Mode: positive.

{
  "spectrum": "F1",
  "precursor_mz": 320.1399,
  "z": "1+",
  "ms2": [[85.065, 5.6, "C5H9O+"], [130.065, 16.5, "C9H8N+"], [150.056, 2.1], [169.122, 7.8], [191.082, 3.7, "C10H11N2O2+"], [232.099, 9.6, "C16H12N2+•"], [236.108, 5.3], [248.093, 3.8], [263.118, 42.8, "C17H15N2O+"], [264.123, 7.6], [285.063, 2.3], [300.087, 3.3], [318.095, 4.0], [320.140, 100.0, "precursor"]]
}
Ion C19H18N3O2+, likely [M+H]+ of C19H17N3O2; structure open. Estimated probability 0.93. RT = 4.1 min

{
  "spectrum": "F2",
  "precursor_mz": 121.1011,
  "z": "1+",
  "ms2": [[81.069, 4.9, "C6H9+"], [91.054, 22.3, "C7H7+"], [93.070, 70.5, "C7H9+"], [94.073, 5.3], [105.068, 13.6], [121.101, 100.0, "precursor"]]
}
The ion is C9H13+. Estimated probability 1.00. RT = 7.8 min

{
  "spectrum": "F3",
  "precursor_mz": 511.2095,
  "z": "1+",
  "ms2": [[134.059, 9.3], [229.086, 4.1, "C14H13O3+"], [251.067, 6.4, "C14H12NaO3+"], [267.100, 100.0, "C15H16NaO3+"], [268.104, 19.5], [269.210, 7.2], [272.055, 5.5], [272.090, 5.2], [281.079, 18.6, "C15H14NaO4+"], [285.111, 18.5, "C17H17O4+"], [286.073, 5.7], [509.158, 18.8]]
}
The ion is C30H32NaO6+. Estimated probability 0.94. RT = 6.6 min

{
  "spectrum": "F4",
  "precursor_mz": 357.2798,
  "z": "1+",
  "ms2": [[93.070, 52.5, "C7H9+"], [107.086, 39.6, "C8H11+"], [113.096, 37.9, "C7H13O+"], [133.102, 77.7, "C10H13+"], [145.101, 31.5, "C11H13+"], [147.117, 89.4, "C11H15+"], [151.113, 100.0, "C10H15O+"], [165.128, 88.4, "C11H17O+"], [173.134, 65.2, "C13H17+"], [213.164, 37.5, "C16H21+"], [245.228, 38.0], [263.238, 52.5, "C18H31O+"], [337.276, 35.6], [339.270, 55.7, "C24H35O+"]]
}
The ion is C24H37O2+. Estimated probability 1.00. RT = 8.6 min

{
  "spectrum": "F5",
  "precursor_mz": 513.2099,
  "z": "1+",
  "ms2": [[145.068, 13.1], [147.045, 46.0, "C9H7O2+"], [187.040, 18.2, "C11H7O3+"], [203.070, 100.0, "C12H11O3+"], [204.076, 18.6], [210.096, 11.0], [251.070, 26.1], [259.095, 17.8, "C13H16NaO4+"], [268.065, 20.9], [281.082, 12.3, "C17H13O4+"], [286.103, 15.0], [366.096, 28.3, "C17H18O9+•"], [511.138, 21.7], [513.209, 89.5, "precursor"]]
}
The ion is C26H34NaO9+. Estimated probability 0.91. RT = 4.3 min

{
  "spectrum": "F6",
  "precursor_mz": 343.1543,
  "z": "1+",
  "ms2": [[85.064, 8.4, "C5H9O+"], [181.065, 12.5, "C13H9O+"], [182.074, 14.2, "C13H10O+•"], [189.055, 54.4, "C11H9O3+"], [190.058, 7.0], [198.068, 13.3, "C13H10O2+•"], [210.067, 9.2], [213.056, 9.0, "C13H9O3+"], [226.062, 15.5, "C14H10O3+•"], [231.102, 11.4, "C14H15O3+"], [241.086, 100.0, "C15H13O3+"], [242.090, 15.4], [259.097, 87.7, "C15H15O4+"], [260.099, 11.2]]
}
The ion is C20H23O5+. Class: Coumarins and derivatives. Estimated probability 1.00. RT = 7.0 min.
Chance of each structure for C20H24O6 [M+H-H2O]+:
COc1ccc2ccc(=O)oc2c1C=CC(CO)COC(=O)CC(C)C (0.07)
C=C(COC(=O)CC(C)C)C(O)Cc1c(OC)ccc2ccc(=O)oc12 (in silico) (0.04)
Casegravol isovalerate, COc1ccc2ccc(=O)oc2c1C=CC(C)(O)COC(=O)CC(C)C (0.04)
not listed (0.85)

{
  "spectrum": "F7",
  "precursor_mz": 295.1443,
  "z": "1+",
  "ms2": [[121.028, 31.8, "C7H5O2+"], [122.033, 6.1], [132.082, 11.3, "C9H10N+"], [144.081, 100.0, "C10H10N+"], [145.085, 6.4], [152.071, 6.9, "C8H10NO2+"], [175.124, 36.4, "C11H15N2+"], [295.147, 17.7, "precursor"]]
}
Ion C18H19N2O2+, likely [M+H]+ of C18H18N2O2; structure open. Estimated probability 0.99. RT = 3.9 min.
Chance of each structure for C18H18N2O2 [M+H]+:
CN(CCc1c[nH]c2ccccc12)C(=O)c1ccccc1O (in silico) (0.16)
not listed (0.84)

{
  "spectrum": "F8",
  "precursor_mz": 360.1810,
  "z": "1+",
  "ms2": [[130.065, 5.2, "C9H8N+"], [158.060, 4.2, "C10H8NO+"], [174.056, 3.8, "C10H8NO2+"], [186.056, 3.9, "C11H8NO2+"], [188.071, 34.5, "C11H10NO2+"], [202.085, 8.5], [216.102, 36.0, "C13H14NO2+"], [217.106, 5.4], [230.119, 8.0], [240.100, 3.9], [258.113, 53.9, "C15H16NO3+"], [259.117, 12.3], [276.122, 3.4], [360.181, 100.0, "precursor"]]
}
Ion C20H26NO5+, likely [M+H]+ of C20H25NO5; structure open. Class: Quinolines and derivatives. Estimated probability 0.94. RT = 4.7 min

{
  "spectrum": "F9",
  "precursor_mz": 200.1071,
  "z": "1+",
  "ms2": [[130.066, 11.3, "C9H8N+"], [131.068, 2.0], [132.044, 4.1, "C8H6NO+"], [146.060, 4.2, "C9H8NO+"], [157.091, 2.0], [158.061, 28.5, "C10H8NO+"], [159.063, 2.9], [167.073, 5.8, "C12H9N+•"], [170.060, 4.8, "C11H8NO+"], [172.077, 2.1], [172.113, 4.8, "C12H14N+"], [182.097, 9.2, "C13H12N+"], [184.075, 2.2, "C12H10NO+"], [200.108, 100.0, "precursor"]]
}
Ion C13H14NO+, likely [M+H]+ of C13H13NO; structure open. Estimated probability 0.73. RT = 4.7 min.
Chance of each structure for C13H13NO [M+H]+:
3-(3'-Methyl-2'-butenylidene)-2-indolinone, CC(C)=CC=C1C(=O)Nc2ccccc21 (0.13)
2-(3-methylbut-2-enylidene)-1H-indol-3-one, CC(C)=CC=C1Nc2ccccc2C1=O (0.13)
7,7-dimethyl-1H-pyrano[2,3-g]indole, CC1(C)C=Cc2c(ccc3cc[nH]c23)O1 (0.06)
not listed (0.68)

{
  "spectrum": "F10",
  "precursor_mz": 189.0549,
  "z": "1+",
  "ms2": [[103.054, 11.2, "C8H7+"], [105.071, 2.9, "C8H9+"], [131.049, 65.3, "C9H7O+"], [132.053, 7.5], [159.044, 10.0, "C10H7O2+"], [161.060, 4.8, "C10H9O2+"], [189.055, 100.0, "precursor"]]
}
The ion is C11H9O3+. Estimated probability 1.00. RT = 6.3 min.
Chance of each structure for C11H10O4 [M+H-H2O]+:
8-(hydroxymethyl)-7-methoxy-2H-chromen-2-one, COc1ccc2ccc(=O)oc2c1CO (0.11)
not listed (0.89)

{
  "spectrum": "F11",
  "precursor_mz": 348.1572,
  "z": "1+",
  "ms2": [[95.086, 1.1, "C7H11+"], [105.034, 12.7, "C7H5O+"], [106.036, 1.0], [125.058, 1.2, "C5H10NaO2+"], [133.103, 1.2], [175.039, 0.9, "C10H7O3+"], [219.174, 4.2], [224.109, 6.4], [225.108, 1.1], [246.090, 17.6, "C15H13NNaO+"], [247.093, 2.9], [329.140, 1.7], [346.130, 1.4], [348.158, 100.0, "precursor"]]
}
Ion C20H23NNaO3+, likely [M+Na]+ of C20H23NO3; structure open. Class: Benzene and substituted derivatives. Estimated probability 0.92. RT = 6.2 min

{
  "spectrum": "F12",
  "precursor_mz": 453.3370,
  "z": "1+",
  "ms2": [[147.117, 21.5, "C11H15+"], [159.116, 19.9, "C12H15+"], [161.132, 18.1, "C12H17+"], [175.111, 21.9], [187.150, 19.6], [201.164, 31.3, "C15H21+"], [229.085, 36.8, "C14H13O3+"], [313.258, 18.0], [363.267, 29.6, "C26H35O+"], [381.280, 85.6, "C26H37O2+"], [382.282, 20.6], [435.329, 63.7], [436.331, 22.8], [453.337, 100.0, "precursor"]]
}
The ion is C30H45O3+. Estimated probability 1.00. RT = 8.7 min

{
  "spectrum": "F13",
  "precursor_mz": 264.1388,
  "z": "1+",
  "ms2": [[103.054, 9.9, "C8H7+"], [131.049, 100.0, "C9H7O+"], [132.053, 8.0], [134.097, 14.8, "C9H12N+"], [264.138, 22.9, "precursor"]]
}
The ion is C18H18NO+. Estimated probability 0.97. RT = 6.2 min

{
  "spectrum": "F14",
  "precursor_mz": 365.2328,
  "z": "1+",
  "ms2": [[93.069, 17.6, "C7H9+"], [95.085, 23.2, "C7H11+"], [109.101, 14.7, "C8H13+"], [120.045, 72.0], [127.040, 20.0, "C6H7O3+"], [204.103, 26.7], [257.154, 30.5], [273.185, 19.9, "C18H25O2+"], [275.163, 36.6, "C17H23O3+"], [281.176, 19.3], [291.196, 33.9, "C18H27O3+"], [311.203, 14.3], [329.211, 45.9, "C21H29O3+"], [347.222, 100.0, "C21H31O4+"]]
}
The ion is C21H33O5+. Estimated probability 1.00. RT = 6.2 min.
Chance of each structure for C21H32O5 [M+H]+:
Tetrahydrocortisone, CC12CCC(O)CC1CCC1C2C(=O)CC2(C)C1CCC2(O)C(=O)CO (0.25)
Insignin A, CC(=O)C1COC(O)C2(O)C3CC=C4CC(O)CCC4(C)C3CCC12C (0.09)
CC12CCC(=O)CC1CCC1C2C(=O)CC2(C)C1CCC2(O)C(O)CO (0.05)
not listed (0.61)

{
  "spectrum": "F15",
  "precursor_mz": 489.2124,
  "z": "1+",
  "ms2": [[95.012, 7.3, "C5H3O2+"], [161.060, 41.9, "C10H9O2+"], [187.075, 6.6, "C12H11O2+"], [205.050, 11.7, "C11H9O4+"], [365.176, 6.8, "C23H25O4+"], [369.171, 16.7, "C22H25O5+"], [409.201, 8.6, "C25H29O5+"], [425.193, 6.4], [427.212, 22.3, "C25H31O6+"], [443.207, 20.0, "C25H31O7+"], [445.221, 18.1, "C25H33O7+"], [453.193, 10.2, "C26H29O7+"], [471.204, 17.5, "C26H31O8+"], [489.212, 100.0, "precursor"]]
}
The ion is C26H33O9+. Estimated probability 1.00. RT = 4.3 min

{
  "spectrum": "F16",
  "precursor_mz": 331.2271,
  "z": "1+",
  "ms2": [[79.054, 17.3, "C6H7+"], [81.070, 9.3, "C6H9+"], [93.070, 27.7, "C7H9+"], [95.086, 10.3, "C7H11+"], [107.086, 19.0, "C8H11+"], [121.102, 25.6, "C9H13+"], [131.049, 23.3, "C9H7O+"], [133.101, 9.3, "C10H13+"], [135.117, 26.0, "C10H15+"], [147.117, 9.3, "C11H15+"], [149.133, 9.5, "C11H17+"], [189.055, 100.0, "C11H9O3+"], [231.102, 24.1, "C14H15O3+"], [331.227, 96.7, "precursor"]]
}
The ion is C21H31O3+. Estimated probability 0.99. RT = 6.9 min

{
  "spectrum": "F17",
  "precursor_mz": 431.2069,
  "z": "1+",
  "ms2": [[227.036, 4.2], [227.070, 11.2, "C14H11O3+"], [255.065, 100.0, "C15H11O4+"], [256.067, 15.9], [270.155, 4.6], [311.129, 66.9, "C19H19O4+"], [312.131, 9.1], [327.214, 6.6], [413.197, 38.9, "C24H29O6+"], [414.200, 10.9], [431.208, 15.0, "precursor"]]
}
Ion C24H31O7+, likely [M+H]+ of C24H30O7; structure open. Estimated probability 0.93. RT = 8.6 min

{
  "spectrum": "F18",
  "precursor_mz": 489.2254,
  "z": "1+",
  "ms2": [[189.054, 4.6, "C11H9O3+"], [229.086, 5.4, "C14H13O3+"], [259.097, 15.8, "C15H15O4+"], [260.099, 2.2], [261.184, 2.2, "C17H25O2+"], [272.056, 2.2], [373.179, 4.5, "C23H26NaO3+"], [401.246, 11.6, "C26H34NaO2+"], [402.247, 3.4], [445.237, 13.7], [446.240, 3.2], [469.165, 3.0], [487.176, 2.1], [489.226, 100.0, "precursor"]]
}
Ion C28H34NaO6+, likely [M+Na]+ of C28H34O6; structure open. Estimated probability 0.94. RT = 5.6 min

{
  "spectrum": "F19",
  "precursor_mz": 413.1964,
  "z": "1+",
  "ms2": [[203.032, 5.4], [227.071, 10.6, "C14H11O3+"], [245.082, 5.3, "C14H13O4+"], [255.065, 100.0, "C15H11O4+"], [256.070, 17.5], [273.076, 25.2, "C15H13O5+"], [274.081, 4.9], [311.129, 60.4, "C19H19O4+"], [312.131, 12.7], [329.140, 69.3, "C19H21O5+"], [330.144, 12.0], [413.197, 15.0, "precursor"]]
}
The ion is C24H29O6+. Class: Coumarins and derivatives. Estimated probability 0.96. RT = 8.9 min

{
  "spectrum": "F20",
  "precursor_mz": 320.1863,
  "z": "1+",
  "ms2": [[85.065, 15.2, "C5H9O+"], [134.060, 100.0, "C8H8NO+"], [135.064, 7.5], [169.123, 17.4, "C10H17O2+"], [218.119, 49.4, "C13H16NO2+"], [219.122, 8.7]]
}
Ion formula probably C18H26NO4+. Estimated probability 0.68. RT = 8.4 min

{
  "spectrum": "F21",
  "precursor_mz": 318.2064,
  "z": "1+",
  "ms2": [[85.065, 81.2, "C5H9O+"], [132.080, 5.3], [150.092, 14.2, "C9H12NO+"], [169.123, 100.0, "C10H17O2+"], [170.127, 7.9], [229.096, 4.3], [283.101, 11.7], [318.206, 28.7, "precursor"]]
}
The ion is C19H28NO3+. Estimated probability 0.99. RT = 4.6 min

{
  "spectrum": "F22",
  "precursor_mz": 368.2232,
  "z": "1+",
  "ms2": [[85.065, 22.4, "C5H9O+"], [168.079, 11.6, "C9H12O3+•"], [180.080, 20.0], [181.088, 63.9, "C13H11N+•"], [196.112, 100.0, "C14H14N+"], [197.118, 16.0], [210.131, 22.9], [218.097, 11.4], [233.121, 18.4, "C17H15N+•"], [238.164, 12.1], [248.142, 20.0, "C15H20O3+•"], [266.154, 81.2, "C18H20NO+"], [267.158, 7.8], [268.165, 8.9]]
}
The ion is C23H30NO3+. Estimated probability 0.99. RT = 8.4 min

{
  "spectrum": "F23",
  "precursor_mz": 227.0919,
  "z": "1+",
  "ms2": [[148.051, 5.8, "C9H8O2+•"], [149.059, 4.7, "C9H9O2+"], [159.045, 2.8], [175.040, 6.2, "C10H7O3+"], [177.055, 3.9, "C10H9O3+"], [187.041, 3.1], [194.058, 9.2, "C10H10O4+•"], [197.045, 10.4, "C9H9O5+"], [209.082, 18.1, "C11H13O4+"], [210.086, 2.8], [212.069, 7.1, "C10H12O5+•"], [213.055, 3.1], [214.061, 2.8], [227.092, 100.0, "precursor"]]
}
Ion C11H15O5+, likely [M+H]+ of C11H14O5; structure open. Class: Organooxygen compounds. Estimated probability 0.98. RT = 4.1 min

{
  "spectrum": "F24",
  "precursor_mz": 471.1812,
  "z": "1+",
  "ms2": [[131.050, 12.7, "C9H7O+"], [175.040, 48.9, "C10H7O3+"], [189.055, 100.0, "C11H9O3+"], [190.058, 14.6], [203.071, 54.0, "C12H11O3+"], [215.071, 13.1, "C13H11O3+"], [241.088, 11.4], [255.103, 11.6], [269.120, 27.2], [283.134, 20.0, "C18H19O3+"], [297.149, 29.5, "C19H21O3+"], [349.074, 25.3], [468.343, 11.3], [471.183, 97.5, "precursor"]]
}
Ion C29H27O6+, likely [M+H]+ of C29H26O6; structure open. Class: Coumarins and derivatives. Estimated probability 0.90. RT = 6.7 min

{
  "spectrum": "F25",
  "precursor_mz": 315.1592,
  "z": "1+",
  "ms2": [[131.048, 9.8, "C9H7O+"], [159.044, 7.0, "C10H7O2+"], [187.039, 73.5, "C11H7O3+"], [188.043, 8.2], [215.033, 3.9], [223.076, 4.7], [241.086, 20.0, "C15H13O3+"], [242.089, 4.7], [257.081, 14.9, "C15H13O4+"], [258.085, 4.5], [259.097, 28.1, "C15H15O4+"], [269.138, 5.4], [313.145, 7.9], [315.160, 100.0, "precursor"]]
}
Ion C19H23O4+, likely [M+H]+ of C19H22O4; structure open. Class: Coumarins and derivatives. Estimated probability 0.99. RT = 5.6 min

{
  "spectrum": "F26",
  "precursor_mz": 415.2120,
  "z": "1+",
  "ms2": [[243.066, 7.2, "C14H11O4+"], [257.081, 11.2, "C15H13O4+"], [271.097, 7.8, "C16H15O4+"], [299.129, 14.1, "C18H19O4+"], [299.163, 10.5], [313.143, 17.5, "C19H21O4+"], [327.161, 16.2], [341.139, 8.7, "C20H21O5+"], [355.192, 35.8, "C22H27O4+"], [356.192, 6.5], [379.194, 6.1], [397.201, 100.0, "C24H29O5+"], [398.205, 27.3], [415.212, 71.6, "precursor"]]
}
Ion C24H31O6+, likely [M+H]+ of C24H30O6; structure open. Estimated probability 0.98. RT = 7.4 min

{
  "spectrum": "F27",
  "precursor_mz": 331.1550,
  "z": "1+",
  "ms2": [[203.035, 4.5, "C11H7O4+"], [215.034, 7.0, "C12H7O4+"], [219.029, 4.2, "C11H7O5+"], [229.049, 5.1, "C13H9O4+"], [229.086, 4.3, "C14H13O3+"], [245.080, 6.0, "C14H13O4+"], [257.082, 22.9, "C15H13O4+"], [271.098, 9.8, "C16H15O4+"], [275.093, 9.5], [313.144, 100.0, "C19H21O4+"], [314.149, 22.9], [331.156, 10.1, "precursor"]]
}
The ion is C19H23O5+. Estimated probability 1.00. RT = 6.2 min

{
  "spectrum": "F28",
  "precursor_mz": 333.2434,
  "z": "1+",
  "ms2": [[81.070, 40.6, "C6H9+"], [93.070, 11.6, "C7H9+"], [95.085, 54.0, "C7H11+"], [109.101, 36.4, "C8H13+"], [121.102, 11.4, "C9H13+"], [123.117, 23.7, "C9H15+"], [131.086, 8.9, "C10H11+"], [133.102, 7.0], [135.118, 8.8, "C10H15+"], [137.133, 13.4, "C10H17+"], [157.105, 6.9], [308.100, 15.7], [315.233, 16.0, "C21H31O2+"], [333.243, 100.0, "precursor"]]
}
The ion is C21H33O3+. Estimated probability 1.00. RT = 7.5 min

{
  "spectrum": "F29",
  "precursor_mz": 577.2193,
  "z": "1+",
  "ms2": [[159.116, 2.2], [265.084, 19.5, "C15H14NaO3+"], [266.086, 4.3], [313.145, 1.8, "C19H21O4+"], [335.126, 11.3, "C19H20NaO4+"], [336.128, 2.4], [339.157, 0.9, "C19H24NaO4+"], [349.141, 3.5, "C20H22NaO4+"], [381.204, 2.9], [521.157, 1.8, "C30H26NaO7+"], [575.310, 1.4], [577.220, 100.0, "precursor"]]
}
Ion C34H34NaO7+, likely [M+Na]+ of C34H34O7; structure open. Class: Coumarins and derivatives. Estimated probability 0.94. RT = 9.3 min.
Chance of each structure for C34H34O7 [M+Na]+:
C=CC(C)(C)c1c2c3c(c4ccc(=O)oc14)OC(C)(C=Cc1c(OC)ccc4ccc(=O)oc14)CC3CC(C)(C)O2 (0.12)
C=CC(C)(C)c1c2c3c(c4ccc(=O)oc14)OC(C)(C=Cc1cc4ccc(=O)oc4cc1OC)CC3CC(C)(C)O2 (in silico) (0.07)
not listed (0.81)

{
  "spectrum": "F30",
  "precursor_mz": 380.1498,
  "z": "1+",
  "ms2": [[133.085, 2.7], [239.147, 1.7], [294.116, 1.3], [307.084, 1.8, "C18H13NO4+•"], [308.090, 2.3], [313.146, 1.5], [322.108, 8.7, "C19H16NO4+"], [323.110, 2.1], [332.093, 4.0, "C20H14NO4+"], [333.097, 1.4], [347.115, 2.4, "C21H17NO4+•"], [362.140, 10.3, "C22H20NO4+"], [363.142, 2.5], [380.150, 100.0, "precursor"]]
}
The ion is C22H22NO5+. Estimated probability 0.97. RT = 6.8 min

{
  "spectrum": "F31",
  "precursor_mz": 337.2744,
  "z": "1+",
  "ms2": [[81.070, 11.5, "C6H9+"], [83.086, 3.9, "C6H11+"], [93.070, 5.4, "C7H9+"], [95.086, 12.2, "C7H11+"], [105.071, 3.1], [107.086, 4.6, "C8H11+"], [109.101, 6.6, "C8H13+"], [119.086, 7.6, "C9H11+"], [121.101, 3.1, "C9H13+"], [123.118, 4.8], [147.118, 3.2, "C11H15+"], [161.132, 4.7, "C12H17+"], [175.146, 3.6], [337.275, 100.0, "precursor"]]
}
The ion is C21H37O3+. Estimated probability 1.00. RT = 8.6 min

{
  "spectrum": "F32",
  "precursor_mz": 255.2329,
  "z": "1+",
  "ms2": [[81.070, 28.1, "C6H9+"], [83.086, 55.2, "C6H11+"], [97.101, 51.6, "C7H13+"], [121.102, 37.1, "C9H13+"], [125.097, 22.5, "C8H13O+"], [139.112, 35.6, "C9H15O+"], [149.131, 30.2], [153.129, 29.0], [163.148, 47.1], [181.161, 23.8], [219.210, 61.1], [229.050, 44.1], [237.222, 100.0, "C16H29O+"], [255.232, 34.2, "precursor"]]
}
The ion is C16H31O2+. Estimated probability 1.00. RT = 9.1 min

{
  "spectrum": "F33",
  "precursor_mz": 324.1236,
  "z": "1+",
  "ms2": [[255.055, 2.7], [266.082, 2.0, "C16H12NO3+"], [268.061, 2.4, "C15H10NO4+"], [270.076, 5.4, "C15H12NO4+"], [280.062, 2.3], [281.077, 8.5], [282.080, 2.9], [291.089, 2.4], [294.076, 29.6, "C17H12NO4+"], [295.081, 6.4], [306.113, 2.2, "C19H16NO3+"], [308.090, 2.0], [309.100, 5.9, "C18H15NO4+•"], [324.124, 100.0, "precursor"]]
}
The ion is C19H18NO4+. Estimated probability 0.96. RT = 6.9 min

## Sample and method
Sample origin: Citrus sinensis
Instrument: maXis 4G
Preparation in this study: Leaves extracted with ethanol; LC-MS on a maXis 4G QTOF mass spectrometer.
Method: maXis 4G LC-MS
Material: leaf
Extract: ethanol
Study: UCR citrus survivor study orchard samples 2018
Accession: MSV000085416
